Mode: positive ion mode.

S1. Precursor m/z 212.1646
(212.1647 29%) (precursor);(195.1382 46%) (C12H19O2+ (NH3 lost));(194.1154 20%);(177.1275 30%) (C12H17O+ (H2O + NH3 lost));(166.1591 16%) (C11H20N+ (CH2O2 lost))
(159.1170 52%) (C12H15+ (2 H2O + NH3 lost));(150.1360 17%);(149.1326 92%) (C11H17+ (CH5NO2 lost));(135.1169 35%) (C10H15+ (C2H7NO2 lost));(133.1014 27%) (C10H13+ (C2H9NO2 lost))
(131.0859 15%) (C10H11+ (C2H11NO2 lost));(121.1016 29%) (C9H13+ (C3H9NO2 lost));(117.0702 15%) (C9H9+ (C3H13NO2 lost));(111.0810 18%) (C7H11O+);(109.1016 14%) (C8H13+)
(107.0860 42%) (C8H11+);(97.0653 21%) (C6H9O+);(95.0861 39%) (C7H11+);(93.0704 77%) (C7H9+);(91.0548 15%) (C7H7+)
(88.0763 55%);(83.0862 37%) (C6H11+);(83.0223 42%);(81.0705 100%) (C6H9+);(79.0549 21%) (C6H7+)
(69.0706 31%) (C5H9+);(67.0550 66%) (C5H7+);(55.0551 11%) (C4H7+)
What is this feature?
The ion is C12H22NO2+. Observed at 3.5 min.

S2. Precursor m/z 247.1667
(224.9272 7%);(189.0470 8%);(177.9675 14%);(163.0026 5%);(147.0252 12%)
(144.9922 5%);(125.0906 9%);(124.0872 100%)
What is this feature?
Unassigned. Observed at 2.6 min.

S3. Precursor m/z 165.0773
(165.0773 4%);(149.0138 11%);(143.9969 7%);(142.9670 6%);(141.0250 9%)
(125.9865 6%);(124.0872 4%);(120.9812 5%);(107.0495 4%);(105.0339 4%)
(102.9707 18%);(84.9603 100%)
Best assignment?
No confident match or formula. Observed at 0.7 min.

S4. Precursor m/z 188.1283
(171.1210 10%);(171.1017 6%) (C9H15O3+ (NH3 lost));(170.1177 100%) (C9H16NO2+ (H2O lost));(167.0246 7%);(165.0357 12%)
(161.0521 21%);(153.0910 30%) (C9H13O2+ (H2O + NH3 lost));(152.1072 20%) (C9H14NO+ (2 H2O lost));(149.0142 5%);(148.0262 9%)
(147.0252 92%);(142.1228 19%) (C8H16NO+ (CH2O2 lost));(137.0410 5%);(135.0806 27%) (C9H11O+ (2 H2O + NH3 lost));(129.0150 11%)
(125.0964 52%) (C8H13O+ (CH5NO2 lost));(124.1122 9%) (C8H14N+ (CH2O2 + H2O lost));(119.0305 20%);(111.0808 16%) (C7H11O+ (C2H7NO2 lost));(109.1016 6%) (C8H13+ (CH5NO3 lost))
(107.0860 35%) (C8H11+ (CH7NO3 lost));(97.1017 25%) (C7H13+ (C2H5NO3 lost));(93.0705 8%) (C7H9+ (C2H9NO3 lost));(83.0862 13%) (C6H11+);(79.0550 8%) (C6H7+)
(67.0550 7%) (C5H7+);(58.0660 10%) (C3H8N+);(55.0551 5%) (C4H7+)
Best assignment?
C9H18NO3+; most likely C9H17NO3 as [M+H]+. No structure assigned. Likely class: Fatty Acyls. Observed at 2.5 min.
Chance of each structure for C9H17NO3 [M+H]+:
0.52 9-amino-9-oxononanoic acid, NC(=O)CCCCCCCC(=O)O
0.07 8-amino-7-oxononanoic acid, CC(N)C(=O)CCCCCC(=O)O
0.05 8-amino-2-methyl-8-oxooctanoic acid, CC(CCCCCC(N)=O)C(=O)O
0.36 none of these

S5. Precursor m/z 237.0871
(237.0867 9%) (precursor);(220.0605 25%) (C11H10NO4+ (NH3 lost));(213.9234 14%);(210.0049 21%);(202.0500 30%) (C11H8NO3+ (H2O + NH3 lost))
(195.9781 11%);(192.0657 100%) (C10H10NO3+ (CH3NO lost));(191.9941 13%);(179.0184 9%);(177.9673 53%)
(175.0584 11%);(174.0552 94%) (C10H8NO2+ (CH5NO2 lost));(164.0707 20%) (C9H10NO2+ (C2H3NO2 lost));(161.0520 15%);(150.0552 32%) (C8H8NO2+ (C3H5NO2 lost))
(148.9885 9%);(146.0601 93%) (C9H8NO+ (C2H5NO3 lost));(137.0791 11%);(136.0760 98%) (C8H10NO+);(134.9615 17%)
(118.0654 19%) (C8H8N+);(105.0336 9%);(99.0083 16%) (C4H3O3+);(94.0656 43%) (C6H8N+);(90.9773 35%)
(90.9482 10%);(89.0604 18%);(83.0222 22%)
Annotation?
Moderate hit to Formylkynurenine, C(N)(CC(=O)c1ccccc1NC=O)C(=O)O; C11H12N2O4 as [M+H]+. The formula is firmer than the structure. Belongs to Organooxygen compounds. Observed at 0.5 min.

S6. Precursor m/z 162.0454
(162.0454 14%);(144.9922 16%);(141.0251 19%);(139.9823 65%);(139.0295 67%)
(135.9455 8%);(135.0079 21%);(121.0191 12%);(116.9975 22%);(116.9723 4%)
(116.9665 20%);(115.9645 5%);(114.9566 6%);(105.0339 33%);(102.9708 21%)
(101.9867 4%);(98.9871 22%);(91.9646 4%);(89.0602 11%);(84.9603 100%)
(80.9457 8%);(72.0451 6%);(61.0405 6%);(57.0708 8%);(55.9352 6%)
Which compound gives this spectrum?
Unassigned. Observed at 1.1 min.

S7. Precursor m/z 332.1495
(150.0633 16%);(149.0599 100%) (C9H9O2+ from *CCOC(=O)c1ccccc1);(105.0339 10%) (C7H5O+ benzoyl)
Best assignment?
[M+NH4]+ of C18H18O5: Diethylene glycol dibenzoate, O=C(OCCOCCOC(=O)c1ccccc1)c1ccccc1. Likely class: Benzene and substituted derivatives. Observed at 2.9 min.
Chance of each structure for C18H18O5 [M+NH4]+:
0.97 Diethylene glycol dibenzoate, O=C(OCCOCCOC(=O)c1ccccc1)c1ccccc1
0.03 none of these

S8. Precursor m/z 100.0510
(100.0510 65%) (precursor);(97.0101 5%);(89.0025 6%);(88.0048 10%);(83.0862 5%)
(83.0246 8%) (C3H3N2O+ (NH3 lost));(77.0135 5%);(73.0404 100%) (C2H5N2O+ (HCN lost));(72.0564 4%);(72.0451 5%)
(60.0816 5%);(60.0452 4%) (C2H6NO+ (CN2 lost));(58.0659 4%);(57.0456 22%) (C2H5N2+ (HNCO lost));(56.0139 5%) (C2H2NO+ (CH4N2 lost))
(55.0551 8%)
Best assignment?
C3H6N3O+; most likely C3H5N3O as [M+H]+. No structure assigned. Observed at 0.4 min.
Chance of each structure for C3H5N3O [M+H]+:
0.15 cyanomethylurea, N#CCNC(N)=O
0.07 5-amino-1H-imidazol-4-ol, Nc1[nH]cnc1O
0.06 N=C1OC(=N)C1N (in silico)
0.05 4-amino-1,3-dihydroimidazol-2-one, Nc1c[nH]c(=O)[nH]1
0.05 2,5-dihydro-1H-1,3,5-triazin-6-one, O=C1NC=NCN1
0.62 none of these

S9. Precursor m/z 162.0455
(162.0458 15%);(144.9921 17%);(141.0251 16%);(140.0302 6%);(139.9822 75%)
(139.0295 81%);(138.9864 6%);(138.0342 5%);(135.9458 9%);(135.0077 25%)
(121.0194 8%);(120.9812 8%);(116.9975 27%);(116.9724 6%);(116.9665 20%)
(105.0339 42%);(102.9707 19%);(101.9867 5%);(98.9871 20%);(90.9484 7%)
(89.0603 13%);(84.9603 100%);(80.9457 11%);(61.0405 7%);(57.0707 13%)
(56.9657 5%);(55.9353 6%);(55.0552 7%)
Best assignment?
Unassigned. Observed at 1.3 min.

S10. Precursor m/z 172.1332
(155.1067 20%) (C9H15O2+ (NH3 lost));(137.0962 6%) (C9H13O+ (H2O + NH3 lost));(119.0858 8%) (C9H11+ (2 H2O + NH3 lost));(110.1049 10%);(109.1016 100%) (C8H13+ (CH5NO2 lost))
(95.0860 7%) (C7H11+ (C2H7NO2 lost));(83.0861 5%) (C6H11+ (C3H7NO2 lost));(81.0705 5%) (C6H9+ (C3H9NO2 lost));(67.0550 50%) (C5H7+)
Which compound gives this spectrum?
C9H18NO2+; most likely C9H14O2 as [M+NH4]+. No structure assigned. Observed at 2.5 min.

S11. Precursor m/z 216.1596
(199.1526 13%);(198.1490 100%) (C11H20NO2+ (H2O lost));(180.1382 15%) (C11H18NO+ (2 H2O lost));(176.9720 16%);(170.1540 6%) (C10H20NO+ (CH2O2 lost))
(163.1119 6%) (C11H15O+ (2 H2O + NH3 lost));(153.1274 14%) (C10H17O+ (CH5NO2 lost));(152.1435 20%) (C10H18N+ (CH2O2 + H2O lost));(135.1170 26%) (C10H15+ (CH7NO3 lost));(128.9510 5%)
(109.1016 4%) (C8H13+);(107.0860 8%) (C8H11+);(97.0653 9%) (C6H9O+);(95.0860 5%) (C7H11+);(93.0705 6%) (C7H9+)
(90.9772 5%);(81.0706 5%) (C6H9+);(80.9485 18%);(69.0706 9%) (C5H9+);(67.0550 5%) (C5H7+)
Identity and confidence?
C11H22NO3+; most likely C11H21NO3 as [M+H]+. No structure assigned. Observed at 3.2 min.
Chance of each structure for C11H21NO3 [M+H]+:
0.17 11-amino-11-oxoundecanoic acid, NC(=O)CCCCCCCCCC(=O)O (in silico)
0.83 none of these

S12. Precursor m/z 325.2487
(325.2488 7%) (precursor);(172.1525 7%);(171.1492 66%) (C9H19N2O+);(155.1259 8%);(154.1227 100%) (C9H16NO+)
(109.1016 11%) (C8H13+)
Best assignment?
C18H33N2O3+; most likely C18H32N2O3 as [M+H]+. No structure assigned. Observed at 3.2 min.

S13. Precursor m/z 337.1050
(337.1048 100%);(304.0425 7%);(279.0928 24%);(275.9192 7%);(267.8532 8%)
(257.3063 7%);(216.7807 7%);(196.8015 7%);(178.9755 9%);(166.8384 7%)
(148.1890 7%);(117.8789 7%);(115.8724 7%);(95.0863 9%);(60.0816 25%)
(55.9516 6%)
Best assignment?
No confident match or formula. Observed at 2.4 min.

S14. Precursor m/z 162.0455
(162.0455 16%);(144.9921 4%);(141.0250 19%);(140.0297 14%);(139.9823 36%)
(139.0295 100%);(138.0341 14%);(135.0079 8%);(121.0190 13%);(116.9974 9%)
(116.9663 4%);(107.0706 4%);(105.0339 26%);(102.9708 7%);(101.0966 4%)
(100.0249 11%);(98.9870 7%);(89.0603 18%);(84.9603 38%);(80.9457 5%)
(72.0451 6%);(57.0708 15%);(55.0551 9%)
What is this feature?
No annotation. Observed at 3.6 min.

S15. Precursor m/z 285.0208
(285.0206 13%) (precursor);(157.0150 5%);(156.0114 100%) (C6H6NO2S+ from *S(=O)(=O)c1ccc(N)cc1);(108.0447 34%) (C6H6NO+);(92.0500 7%) (C6H6N+ from *c1ccc(N)cc1)
(68.0502 5%) (C4H6N+)
What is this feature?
[M+H]+ of C10H9ClN4O2S: Sulfachloropyridazine, Nc1ccc(S(=O)(=O)Nc2ccc(Cl)nn2)cc1. Likely class: Benzene and substituted derivatives. Observed at 2.8 min.
Chance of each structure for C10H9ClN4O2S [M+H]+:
0.91 Sulfachloropyridazine, Nc1ccc(S(=O)(=O)Nc2ccc(Cl)nn2)cc1
0.04 Sulfaclozine, Nc1ccc(S(=O)(=O)Nc2cncc(Cl)n2)cc1
0.05 none of these

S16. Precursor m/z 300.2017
(284.1790 6%);(283.1753 44%) (C12H27O7+ (NH3 lost));(195.1226 5%) (C8H19O5+ from *OCCOCCOCCOCCO);(177.1120 15%);(134.0898 4%)
(133.0860 61%) (C6H13O3+ from *CCOCCOCCO);(115.0870 4%);(90.0636 5%);(89.0602 100%) (C4H9O2+ from *CCOCCO);(80.9485 5%)
What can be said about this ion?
[M+NH4]+ of C12H26O7: Hexaethylene glycol, OCCOCCOCCOCCOCCOCCO. Likely class: Organooxygen compounds. Observed at 2.0 min.
Chance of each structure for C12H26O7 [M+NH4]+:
0.93 Hexaethylene glycol, OCCOCCOCCOCCOCCOCCO
0.07 none of these

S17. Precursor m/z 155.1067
(131.9744 7%);(113.9640 21%);(111.0808 5%) (C7H11O+ (C2H4O lost));(109.1016 35%) (C8H13+ (CH2O2 lost));(95.0861 4%) (C7H11+ (C2H4O2 lost))
(91.0548 4%) (C7H7+ (C2H8O2 lost));(83.0862 7%) (C6H11+ (C3H4O2 lost));(81.0705 14%) (C6H9+ (C3H6O2 lost));(72.9378 8%);(68.0583 7%)
(67.0550 100%) (C5H7+ (C4H8O2 lost));(59.0500 5%) (C3H7O+ (C6H8O lost));(55.0551 11%) (C4H7+)
Identity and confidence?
C9H15O2+; most likely C9H14O2 as [M+H]+. No structure assigned. Observed at 2.7 min.

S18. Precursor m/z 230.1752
(213.1680 14%);(212.1646 100%) (C12H22NO2+ (H2O lost));(196.1419 5%);(195.1382 28%) (C12H19O2+ (H2O + NH3 lost));(194.1543 14%) (C12H20NO+ (2 H2O lost))
(190.0485 5%);(189.0473 10%);(184.1699 7%) (C11H22NO+ (CH2O2 lost));(177.1280 7%) (C12H17O+ (2 H2O + NH3 lost));(167.1434 11%) (C11H19O+ (CH5NO2 lost))
(166.1592 21%) (C11H20N+ (CH2O2 + H2O lost));(161.0522 10%);(159.1171 7%) (C12H15+ (H9NO3 lost));(149.1326 32%) (C11H17+ (CH7NO3 lost));(149.0231 5%)
(147.0251 27%);(137.0962 11%) (C9H13O+ (C3H11NO2 lost));(129.0148 5%);(121.1016 7%) (C9H13+);(111.0810 7%) (C7H11O+)
(109.1017 8%) (C8H13+);(107.0861 5%) (C8H11+);(97.0655 7%) (C6H9O+);(93.0706 7%) (C7H9+);(83.0864 8%) (C6H11+)
(83.0224 5%);(81.0706 8%) (C6H9+);(69.0707 6%) (C5H9+)
What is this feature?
C12H24NO3+; most likely C12H23NO3 as [M+H]+. No structure assigned. Likely class: Fatty Acyls. Observed at 3.5 min.
Chance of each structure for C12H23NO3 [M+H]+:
0.21 12-amino-12-oxododecanoic acid, NC(=O)CCCCCCCCCCC(=O)O (in silico)
0.79 none of these

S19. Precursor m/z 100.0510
(100.0511 70%) (precursor);(88.0049 6%);(83.0862 6%);(83.0246 8%) (C3H3N2O+ (NH3 lost));(77.0135 5%)
(73.0404 100%) (C2H5N2O+ (HCN lost));(72.0563 5%);(72.0451 5%);(61.0405 4%);(60.0816 8%)
(60.0452 5%) (C2H6NO+ (CN2 lost));(57.0456 20%) (C2H5N2+ (HNCO lost));(56.9656 5%);(55.0551 8%)
What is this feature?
C3H6N3O+; most likely C3H5N3O as [M+H]+. No structure assigned. Observed at 0.7 min.
Chance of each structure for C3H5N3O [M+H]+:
0.15 cyanomethylurea, N#CCNC(N)=O
0.07 5-amino-1H-imidazol-4-ol, Nc1[nH]cnc1O
0.06 N=C1OC(=N)C1N (in silico)
0.05 4-amino-1,3-dihydroimidazol-2-one, Nc1c[nH]c(=O)[nH]1
0.05 2,5-dihydro-1H-1,3,5-triazin-6-one, O=C1NC=NCN1
0.62 none of these

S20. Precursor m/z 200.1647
(200.1645 8%) (precursor);(183.1381 21%) (C11H19O2+ (NH3 lost));(178.9751 9%);(165.1275 38%) (C11H17O+ (H2O + NH3 lost));(160.9645 19%)
(158.9615 11%);(150.9802 8%);(147.1169 56%) (C11H15+ (2 H2O + NH3 lost));(146.9615 10%);(135.9455 10%)
(132.9697 30%);(131.9744 9%);(128.9510 30%);(123.1170 15%) (C9H15+ (C2H7NO2 lost));(121.1015 12%) (C9H13+ (C2H9NO2 lost))
(119.0858 13%) (C9H11+ (C2H11NO2 lost));(116.9750 11%);(105.0703 13%) (C8H9+ (C3H13NO2 lost));(99.0809 8%) (C6H11O+);(97.0653 9%) (C6H9O+)
(95.0861 89%) (C7H11+);(91.0548 10%) (C7H7+);(85.0654 53%) (C5H9O+);(82.0739 8%);(81.0705 100%) (C6H9+)
(71.0499 22%) (C4H7O+);(69.0706 19%) (C5H9+);(67.0550 33%) (C5H7+)
Which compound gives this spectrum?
The ion is C11H22NO2+. Observed at 3.4 min.

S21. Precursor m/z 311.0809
(311.0808 100%) (precursor);(245.1034 18%) (C12H13N4O2+ (H2O2S lost));(218.0231 10%) (C6H8N3O4S+ (C6H7N lost));(157.0800 6%);(157.0150 5%)
(156.0769 73%) (C6H10N3O2+);(156.0114 64%) (C6H6NO2S+);(155.0691 5%);(154.0612 3%) (C6H8N3O2+);(108.0448 33%) (C6H6NO+)
(92.0500 7%) (C6H6N+);(68.0502 5%)
Identity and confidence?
[M+H]+, C12H14N4O4S, COc1cc(NS(=O)(=O)c2ccc(N)cc2)nc(OC)n1, Sulfadimethoxine [level 2] The spectrum does not separate it from Sulfadoxine (COc1ncnc(NS(=O)(=O)c2ccc(N)cc2)c1OC). (Benzene and substituted derivatives). Observed at 3.4 min.

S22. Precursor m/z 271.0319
(271.0319 12%) (precursor);(157.0151 7%);(156.0114 100%) (C6H6NO2S+ from *S(=O)(=O)c1ccc(N)cc1);(108.0448 32%) (C6H6NO+);(92.0500 7%) (C6H6N+ from *c1ccc(N)cc1)
(68.0502 5%)
Which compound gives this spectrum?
[M+H]+ of sulfamethizole (C9H10N4O2S2); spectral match. Cc1nnc(NS(=O)(=O)c2ccc(N)cc2)s1. Compound class: Benzenoids / Benzene and substituted derivatives. Observed at 2.5 min.

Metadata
Instrument: Q Exactive
Study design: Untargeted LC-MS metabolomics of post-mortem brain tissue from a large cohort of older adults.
Material: standard mix
Run type: standard
Project: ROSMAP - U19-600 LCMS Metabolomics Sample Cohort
Keywords: brain
MassIVE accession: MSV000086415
